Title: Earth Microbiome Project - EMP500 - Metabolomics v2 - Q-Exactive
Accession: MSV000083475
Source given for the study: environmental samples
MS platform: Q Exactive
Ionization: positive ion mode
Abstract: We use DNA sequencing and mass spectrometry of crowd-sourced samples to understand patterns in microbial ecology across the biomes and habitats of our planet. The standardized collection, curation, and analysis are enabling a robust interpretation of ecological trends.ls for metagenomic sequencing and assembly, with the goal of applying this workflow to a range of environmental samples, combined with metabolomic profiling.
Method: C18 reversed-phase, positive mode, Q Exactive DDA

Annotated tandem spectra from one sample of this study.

{"Id": "F1", "SelectedIonMz": 125.0962, "RtS": 248, "Charge": "1+", "peaks": [[55.018, 12, "C3H3O+ loss of C5H10"], [55.055, 76, "C4H7+ loss of C4H6O"], [55.935, 4], [57.034, 3], [64.958, 2], [65.039, 2], [67.055, 12, "C5H7+ loss of C3H6O"], [69.034, 5, "C4H5O+ loss of C4H8"], [69.070, 20, "C5H9+ loss of C3H4O"], [79.054, 19, "C6H7+ loss of C2H6O"], [81.070, 38, "C6H9+ loss of C2H4O"], [83.049, 12, "C5H7O+ loss of C3H6"], [83.086, 9, "C6H11+ loss of C2H2O"], [91.054, 3, "C7H7+ loss of CH6O"], [97.065, 7, "C6H9O+ loss of C2H4"], [97.101, 32, "C7H13+ loss of CO"], [102.022, 2], [105.070, 3], [107.086, 18, "C8H11+ loss of H2O"], [116.972, 4], [125.096, 100, "C8H13O+ (precursor)"]]}
Composition C8H13O+; not identified further.

{"Id": "F2", "SelectedIonMz": 203.1796, "RtS": 271, "Charge": "1+", "peaks": [[67.055, 4, "C5H7+"], [69.070, 4, "C5H9+"], [79.054, 3, "C6H7+"], [81.070, 13, "C6H9+"], [91.054, 2, "C7H7+"], [93.070, 7, "C7H9+"], [95.086, 43, "C7H11+"], [101.973, 2], [105.070, 9, "C8H9+ loss of C7H14"], [107.086, 25, "C8H11+ loss of C7H12"], [109.101, 17, "C8H13+ loss of C7H10"], [115.105, 2], [119.086, 14, "C9H11+ loss of C6H12"], [121.101, 9, "C9H13+ loss of C6H10"], [123.117, 5, "C9H15+ loss of C6H8"], [133.101, 17, "C10H13+ loss of C5H10"], [135.117, 2, "C10H15+ loss of C5H8"], [147.117, 35, "C11H15+ loss of C4H8"], [161.132, 12, "C12H17+ loss of C3H6"], [175.148, 8, "C13H19+ loss of C2H4"], [203.179, 100, "C15H23+ (precursor)"]]}
Composition C15H23+; not identified further.

{"Id": "F3", "SelectedIonMz": 211.1329, "RtS": 285, "Charge": "1+", "peaks": [[55.055, 23, "C4H7+"], [67.055, 24, "C5H7+"], [69.070, 20, "C5H9+"], [71.049, 8, "C4H7O+"], [79.055, 24, "C6H7+"], [81.034, 100, "C5H5O+"], [81.070, 43, "C6H9+"], [83.049, 35, "C5H7O+"], [83.086, 51, "C6H11+"], [91.054, 25, "C7H7+"], [93.070, 16, "C7H9+"], [95.049, 40, "C6H7O+"], [95.085, 32, "C7H11+"], [97.065, 8, "C6H9O+"], [97.101, 17, "C7H13+"], [105.070, 21, "C8H9+"], [107.049, 9, "C7H7O+"], [107.085, 10, "C8H11+"], [109.065, 24, "C7H9O+"], [109.101, 15, "C8H13+"], [111.081, 16, "C7H11O+"], [119.086, 32, "C9H11+ loss of C3H8O3"], [121.101, 15, "C9H13+ loss of C3H6O3"], [123.080, 6, "C8H11O+ loss of C4H8O2"], [129.070, 12, "C10H9+ loss of C2H10O3"], [131.086, 17, "C10H11+ loss of C2H8O3"], [133.065, 6, "C9H9O+ loss of C3H10O2"], [133.101, 20, "C10H13+ loss of C2H6O3"], [137.060, 33, "C8H9O2+ loss of C4H10O"], [147.117, 20, "C11H15+ loss of CH2O2 + H2O"], [149.096, 12, "C10H13O+ loss of C2H6O2"], [157.101, 22, "C12H13+ loss of 3 H2O"], [175.112, 24, "C12H15O+ loss of 2 H2O"], [175.148, 13], [193.122, 55, "C12H17O2+ loss of H2O"], [211.132, 23, "C12H19O3+ (precursor)"]]}
Composition C12H19O3+; not identified further.
Ranked candidates for C12H18O3 [M+H]+: 2-furan-octanoic acid, O=C(O)CCCCCCCc1ccco1 0.29; none of these 0.71

{"Id": "F4", "SelectedIonMz": 203.1795, "RtS": 295, "Charge": "1+", "peaks": [[55.055, 3, "C4H7+"], [67.055, 4, "C5H7+"], [68.097, 2], [69.070, 5, "C5H9+"], [81.070, 12, "C6H9+"], [91.054, 5, "C7H7+"], [93.070, 7, "C7H9+"], [95.086, 32, "C7H11+"], [97.101, 3, "C7H13+"], [105.070, 17, "C8H9+ loss of C7H14"], [107.086, 16, "C8H11+ loss of C7H12"], [109.101, 19, "C8H13+ loss of C7H10"], [111.968, 2], [119.086, 24, "C9H11+ loss of C6H12"], [121.101, 16, "C9H13+ loss of C6H10"], [123.117, 4, "C9H15+ loss of C6H8"], [131.086, 2, "C10H11+ loss of C5H12"], [133.101, 15, "C10H13+ loss of C5H10"], [135.117, 4, "C10H15+ loss of C5H8"], [147.117, 42, "C11H15+ loss of C4H8"], [157.101, 3], [161.133, 14, "C12H17+ loss of C3H6"], [175.112, 2], [175.148, 5, "C13H19+ loss of C2H4"], [203.179, 100, "C15H23+ (precursor)"]]}
Composition C15H23+; not identified further.

{"Id": "F5", "SelectedIonMz": 125.0961, "RtS": 328, "Charge": "1+", "peaks": [[55.018, 14, "C3H3O+ loss of C5H10"], [55.055, 98, "C4H7+ loss of C4H6O"], [57.034, 3], [67.055, 15, "C5H7+ loss of C3H6O"], [69.034, 5, "C4H5O+ loss of C4H8"], [69.070, 25, "C5H9+ loss of C3H4O"], [79.054, 25, "C6H7+ loss of C2H6O"], [81.070, 47, "C6H9+ loss of C2H4O"], [83.049, 10, "C5H7O+ loss of C3H6"], [83.086, 13, "C6H11+ loss of C2H2O"], [91.054, 4, "C7H7+ loss of CH6O"], [95.085, 2], [97.101, 46, "C7H13+ loss of CO"], [105.070, 3], [107.086, 20, "C8H11+ loss of H2O"], [109.065, 2], [125.096, 100, "C8H13O+ (precursor)"]]}
Composition C8H13O+; not identified further.

{"Id": "F6", "SelectedIonMz": 143.1067, "RtS": 329, "Charge": "1+", "peaks": [[55.018, 8, "C3H3O+ loss of C5H12O"], [55.055, 100, "C4H7+ loss of C4H8O2"], [67.055, 8, "C5H7+ loss of C3H8O2"], [69.034, 8, "C4H5O+ loss of C4H10O"], [69.070, 15, "C5H9+ loss of C3H6O2"], [79.018, 3], [79.054, 8, "C6H7+ loss of C2H8O2"], [81.070, 15, "C6H9+ loss of C2H6O2"], [83.049, 4], [83.086, 61, "C6H11+ loss of C2H4O2"], [97.101, 95, "C7H13+ loss of CH2O2"], [101.096, 2], [107.086, 14, "C8H11+ loss of 2 H2O"], [125.096, 28, "C8H13O+ loss of H2O"], [143.107, 3, "C8H15O2+ (precursor)"]]}
Composition C8H15O2+; not identified further. Likely class: Lactones.

{"Id": "F7", "SelectedIonMz": 295.2270, "RtS": 339, "Charge": "1+", "peaks": [[55.018, 19, "C3H3O+"], [55.055, 26, "C4H7+"], [57.070, 20, "C4H9+"], [67.055, 52, "C5H7+"], [69.070, 29, "C5H9+"], [71.086, 13, "C5H11+"], [79.054, 39, "C6H7+"], [81.070, 67, "C6H9+"], [83.049, 17, "C5H7O+"], [83.086, 30, "C6H11+"], [91.054, 25, "C7H7+"], [93.070, 63, "C7H9+"], [95.049, 21, "C6H7O+"], [95.086, 48, "C7H11+"], [97.065, 18, "C6H9O+"], [97.102, 17, "C7H13+"], [105.070, 17, "C8H9+"], [107.086, 31, "C8H11+"], [109.101, 27, "C8H13+"], [111.081, 46, "C7H11O+"], [119.086, 15, "C9H11+"], [121.101, 33, "C9H13+"], [125.097, 22, "C8H13O+"], [133.065, 25, "C9H9O+"], [133.101, 32, "C10H13+"], [135.117, 19, "C10H15+"], [139.112, 26, "C9H15O+"], [147.117, 29, "C11H15+"], [149.133, 24, "C11H17+"], [151.112, 30, "C10H15O+"], [161.133, 16, "C12H17+"], [165.127, 22, "C11H17O+"], [179.143, 14, "C12H19O+"], [259.206, 13, "C18H27O+ loss of 2 H2O"], [277.217, 100, "C18H29O2+ loss of H2O"], [295.228, 100, "C18H31O3+ (precursor)"]]}
Composition C18H31O3+; not identified further.

{"Id": "F8", "SelectedIonMz": 295.2269, "RtS": 386, "Charge": "1+", "peaks": [[55.055, 11, "C4H7+"], [57.070, 15, "C4H9+"], [67.055, 31, "C5H7+"], [69.070, 35, "C5H9+"], [71.049, 14, "C4H7O+"], [71.086, 22, "C5H11+"], [79.054, 37, "C6H7+"], [81.070, 45, "C6H9+"], [83.086, 25, "C6H11+"], [90.977, 47], [93.070, 30, "C7H9+"], [95.086, 28, "C7H11+"], [97.101, 19, "C7H13+"], [99.081, 21, "C6H11O+"], [105.070, 16, "C8H9+"], [107.086, 22, "C8H11+"], [109.101, 36, "C8H13+"], [119.085, 29, "C9H11+"], [121.101, 33, "C9H13+"], [123.117, 19, "C9H15+"], [133.102, 18, "C10H13+"], [135.117, 42, "C10H15+"], [147.117, 28, "C11H15+"], [151.111, 17, "C10H15O+"], [158.965, 17], [167.863, 15], [175.148, 16, "C13H19+"], [239.144, 15], [259.206, 19, "C18H27O+ loss of 2 H2O"], [277.194, 19], [277.217, 100, "C18H29O2+ loss of H2O"]]}
Composition C18H31O3+; not identified further.

{"Id": "F9", "SelectedIonMz": 153.0910, "RtS": 393, "Charge": "1+", "peaks": [[70.942, 5], [79.054, 12, "C6H7+ loss of C3H6O2"], [83.049, 3], [88.952, 2], [91.054, 6, "C7H7+ loss of C2H6O2"], [93.070, 100, "C7H9+ loss of C2H4O2"], [107.086, 43, "C8H11+ loss of CH2O2"], [111.968, 9], [129.979, 5], [135.080, 33, "C9H11O+ loss of H2O"], [153.091, 4, "C9H13O2+ (precursor)"]]}
Composition C9H13O2+; not identified further.

{"Id": "F10", "SelectedIonMz": 129.0545, "RtS": 400, "Charge": "1+", "peaks": [[55.055, 100, "C4H7+ loss of C2H2O3"], [59.050, 14, "C3H7O+ loss of C3H2O2"], [59.061, 3], [59.931, 3], [62.893, 2], [67.884, 2], [83.049, 77, "C5H7O+ loss of CH2O2"], [83.086, 3], [86.006, 7], [101.060, 29, "C5H9O2+ loss of CO"], [111.044, 25, "C6H7O2+ loss of H2O"], [122.020, 4], [129.055, 23, "C6H9O3+ (precursor)"]]}
Composition C6H9O3+; not identified further. Likely class: Lactones.

{"Id": "F11", "SelectedIonMz": 277.2163, "RtS": 410, "Charge": "1+", "peaks": [[55.055, 13, "C4H7+"], [57.070, 5, "C4H9+"], [67.055, 24, "C5H7+"], [69.070, 20, "C5H9+"], [71.086, 5, "C5H11+"], [79.054, 37, "C6H7+"], [81.034, 10, "C5H5O+"], [81.070, 34, "C6H9+"], [83.086, 11, "C6H11+"], [91.054, 15, "C7H7+"], [93.070, 73, "C7H9+"], [95.049, 12, "C6H7O+"], [95.085, 23, "C7H11+"], [97.101, 6, "C7H13+"], [105.070, 18, "C8H9+"], [107.085, 43, "C8H11+"], [109.101, 11, "C8H13+"], [119.086, 14, "C9H11+"], [121.101, 23, "C9H13+"], [123.116, 5, "C9H15+"], [131.085, 6, "C10H11+"], [133.101, 15, "C10H13+"], [135.117, 25, "C10H15+"], [143.085, 5, "C11H11+"], [147.117, 19, "C11H15+"], [149.132, 24, "C11H17+"], [151.112, 11, "C10H15O+"], [161.132, 19, "C12H17+"], [163.148, 12, "C12H19+"], [171.117, 8], [175.148, 8, "C13H19+"], [207.138, 6, "C13H19O2+ loss of C5H10"], [221.153, 6, "C14H21O2+ loss of C4H8"], [241.195, 7, "C18H25+ loss of 2 H2O"], [259.206, 8, "C18H27O+ loss of H2O"], [277.216, 100, "C18H29O2+ (precursor)"]]}
Composition C18H29O2+; not identified further.

{"Id": "F12", "SelectedIonMz": 125.0961, "RtS": 413, "Charge": "1+", "peaks": [[55.018, 14, "C3H3O+ loss of C5H10"], [55.055, 96, "C4H7+ loss of C4H6O"], [57.034, 3], [67.055, 17, "C5H7+ loss of C3H6O"], [69.034, 6, "C4H5O+ loss of C4H8"], [69.070, 26, "C5H9+ loss of C3H4O"], [79.054, 26, "C6H7+ loss of C2H6O"], [81.070, 47, "C6H9+ loss of C2H4O"], [83.049, 11, "C5H7O+ loss of C3H6"], [83.086, 12, "C6H11+ loss of C2H2O"], [91.054, 4], [97.101, 47, "C7H13+ loss of CO"], [105.070, 2], [107.085, 23, "C8H11+ loss of H2O"], [109.065, 2], [125.096, 100, "C8H13O+ (precursor)"]]}
Composition C8H13O+; not identified further.

{"Id": "F13", "SelectedIonMz": 171.1014, "RtS": 457, "Charge": "1+", "peaks": [[55.018, 8, "C3H3O+"], [55.055, 100, "C4H7+"], [67.055, 15, "C5H7+"], [69.034, 6, "C4H5O+"], [69.070, 16, "C5H9+"], [79.054, 17, "C6H7+ loss of C3H8O3"], [81.070, 18, "C6H9+ loss of C3H6O3"], [83.049, 5, "C5H7O+ loss of C4H8O2"], [83.086, 58, "C6H11+ loss of C3H4O3"], [91.054, 2], [93.070, 5, "C7H9+ loss of C2H6O3"], [97.101, 84, "C7H13+ loss of C2H2O3"], [101.096, 2], [107.086, 19, "C8H11+ loss of CH2O2 + H2O"], [111.080, 3], [125.096, 25, "C8H13O+ loss of CH2O2"], [135.080, 3]]}
Composition C9H15O3+; not identified further. Likely class: Lactones.

{"Id": "F14", "SelectedIonMz": 153.0909, "RtS": 459, "Charge": "1+", "peaks": [[55.018, 9, "C3H3O+ loss of C6H10O"], [55.055, 21, "C4H7+ loss of C5H6O2"], [67.055, 13, "C5H7+ loss of C4H6O2"], [69.034, 2], [69.070, 5, "C5H9+ loss of C4H4O2"], [70.942, 4], [79.054, 80, "C6H7+ loss of C3H6O2"], [81.070, 22, "C6H9+ loss of C3H4O2"], [83.086, 6, "C6H11+ loss of C3H2O2"], [88.952, 3], [91.054, 10, "C7H7+ loss of C2H6O2"], [93.070, 52, "C7H9+ loss of C2H4O2"], [95.049, 3], [97.101, 16, "C7H13+ loss of C2O2"], [107.086, 86, "C8H11+ loss of CH2O2"], [109.065, 9, "C7H9O+ loss of C2H4O"], [111.080, 46, "C7H11O+ loss of C2H2O"], [111.968, 10], [117.070, 10, "C9H9+ loss of 2 H2O"], [125.096, 100, "C8H13O+ loss of CO"], [129.979, 6], [135.080, 44, "C9H11O+ loss of H2O"], [153.091, 50, "C9H13O2+ (precursor)"]]}
Composition C9H13O2+; not identified further.

{"Id": "F15", "SelectedIonMz": 135.0803, "RtS": 459, "Charge": "1+", "peaks": [[55.018, 18, "C3H3O+ loss of C6H8"], [67.055, 4, "C5H7+ loss of C4H4O"], [79.054, 51, "C6H7+ loss of C3H4O"], [81.034, 2], [91.054, 8, "C7H7+ loss of C2H4O"], [91.059, 1], [93.070, 10, "C7H9+ loss of C2H2O"], [95.049, 2, "C6H7O+ loss of C3H4"], [107.049, 6, "C7H7O+ loss of C2H4"], [107.085, 19, "C8H11+ loss of CO"], [115.054, 3], [117.070, 14, "C9H9+ loss of H2O"], [135.080, 100, "C9H11O+ (precursor)"]]}
Composition C9H11O+; not identified further. May be an in-source fragment of F14.

{"Id": "F16", "SelectedIonMz": 125.0959, "RtS": 459, "Charge": "1+", "peaks": [[55.018, 12, "C3H3O+ loss of C5H10"], [55.055, 78, "C4H7+ loss of C4H6O"], [57.034, 2], [67.055, 13, "C5H7+ loss of C3H6O"], [69.034, 4, "C4H5O+ loss of C4H8"], [69.070, 21, "C5H9+ loss of C3H4O"], [79.054, 20, "C6H7+ loss of C2H6O"], [81.070, 42, "C6H9+ loss of C2H4O"], [83.049, 10, "C5H7O+ loss of C3H6"], [83.086, 10, "C6H11+ loss of C2H2O"], [91.054, 3, "C7H7+ loss of CH6O"], [95.086, 2], [97.101, 37, "C7H13+ loss of CO"], [107.086, 19, "C8H11+ loss of H2O"], [116.971, 3], [125.096, 100, "C8H13O+ (precursor)"]]}
Composition C8H13O+; not identified further.

{"Id": "F17", "SelectedIonMz": 107.0855, "RtS": 460, "Charge": "1+", "peaks": [[65.039, 4, "C5H5+ loss of C3H6"], [67.055, 3], [79.054, 100, "C6H7+ loss of C2H4"], [91.054, 42, "C7H7+ loss of CH4"], [95.049, 3], [105.070, 17], [107.085, 47, "C8H11+ (precursor)"]]}
Composition C8H11+; not identified further.

{"Id": "F18", "SelectedIonMz": 295.2267, "RtS": 502, "Charge": "1+", "peaks": [[55.055, 11, "C4H7+"], [57.070, 16, "C4H9+"], [67.055, 28, "C5H7+"], [69.070, 19, "C5H9+"], [71.086, 26, "C5H11+"], [79.054, 17, "C6H7+"], [81.070, 34, "C6H9+"], [83.086, 11, "C6H11+"], [85.101, 14, "C6H13+"], [90.977, 35], [91.054, 7, "C7H7+"], [93.070, 25, "C7H9+"], [95.049, 11, "C6H7O+"], [95.086, 31, "C7H11+"], [97.065, 7, "C6H9O+"], [97.101, 10, "C7H13+"], [99.081, 22, "C6H11O+"], [105.070, 14, "C8H9+"], [107.085, 14, "C8H11+"], [109.101, 15, "C8H13+"], [113.096, 10, "C7H13O+"], [119.086, 13, "C9H11+"], [121.101, 16, "C9H13+"], [123.117, 8, "C9H15+"], [133.101, 10, "C10H13+"], [137.096, 9, "C9H13O+"], [147.117, 27, "C11H15+"], [151.112, 16, "C10H15O+"], [158.964, 13], [161.132, 8, "C12H17+"], [163.112, 7, "C11H15O+"], [165.128, 24, "C11H17O+"], [179.143, 12, "C12H19O+"], [189.112, 6], [277.216, 88, "C18H29O2+ loss of H2O"], [295.226, 100, "C18H31O3+ (precursor)"]]}
Composition C18H31O3+; not identified further.
